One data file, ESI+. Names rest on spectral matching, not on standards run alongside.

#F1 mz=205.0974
91.0554	7	C7H7+
115.0547	14	C9H7+
116.0614	4
117.0578	13	C8H7N+•
118.0654	89	C8H8N+ (*c1c[nH]c2ccccc12)
119.0669	6
130.0659	16	C9H8N+ indolylmethyl (quinolinium)
132.0819	26	C9H10N+ (*Cc1c[nH]c2ccccc12)
142.0654	25	C10H8N+
143.0728	47	C10H9N+•
144.0812	51	C10H10N+
146.0595	100	C9H8NO+
147.0636	7
155.0612	4
159.0913	9	C10H11N2+ tryptophan immonium
170.0596	19	C11H8NO+
188.0716	15	C11H10NO2+
-> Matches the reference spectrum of Tryptophan. Formula C11H12N2O2, ion [M+H]+, structure NC(Cc1c[nH]c2ccccc12)C(=O)O. A positional isomer or stereoisomer could give the same spectrum. RT 0.9 min.

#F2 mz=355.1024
135.0445	18	C8H7O2+
145.0287	14	C9H5O2+
163.0390	100	C9H7O3+
164.0429	9
-> [M+H]+, C16H18O9, O=C(C=Cc1ccc(O)c(O)c1)OC1CC(O)(C(=O)O)CC(O)C1O, Chlorogenic Acid [level 2] Could also be Cryptochlorogenic acid (O=C(C=Cc1ccc(O)c(O)c1)OC1C(O)CC(O)(C(=O)O)CC1O). RT 0.9 min.

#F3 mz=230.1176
119.0481	6
122.0378	15
124.9927	5
137.0601	100
138.0621	7
143.0048	8
147.0437	16	C9H7O2+
161.0124	4
230.1181	10	precursor
-> The ion is C14H16NO2+. Class: Phenols. (p = 0.95). RT 1.5 min.

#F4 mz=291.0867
119.0485	8	C8H7O+
123.0446	52	C7H7O2+
124.0497	4
139.0390	100	C7H7O3+
147.0454	22
161.0601	10	C10H9O2+
163.0379	5
165.0540	5	C9H9O3+
189.0531	5
207.0659	6	C11H11O4+
-> C15H14O6, seen as [M+H]+. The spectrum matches epicatechin, Oc1cc(O)cc2c1CC(O)C(c1ccc(O)c(O)c1)O2 (MSI level 2). The isomer 3`,4,4`,5,7-Pentahydroxyflavan (Oc1cc(O)c2c(c1)OC(c1ccc(O)c(O)c1)CC2O) fits about as well. RT 1.7 min.

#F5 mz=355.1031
135.0437	16	C8H7O2+
145.0275	12
163.0393	100	C9H7O3+
164.0441	8
-> Neutral formula C16H18O9 ([M+H]+); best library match Chlorogenic Acid, SMILES O=C(C=Cc1ccc(O)c(O)c1)OC1CC(O)(C(=O)O)CC(O)C1O. The spectrum does not separate it from Cryptochlorogenic acid (O=C(C=Cc1ccc(O)c(O)c1)OC1C(O)CC(O)(C(=O)O)CC1O). RT 2.1 min.

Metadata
Source given for the study: food metagenome
Acquired on: maXis
Study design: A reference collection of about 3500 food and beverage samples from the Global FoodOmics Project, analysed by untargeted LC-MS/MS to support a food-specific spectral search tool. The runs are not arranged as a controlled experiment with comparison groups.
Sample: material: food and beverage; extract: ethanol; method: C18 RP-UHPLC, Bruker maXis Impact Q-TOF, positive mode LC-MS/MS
Project: Global Foodomics dataset 3500
Keywords: food
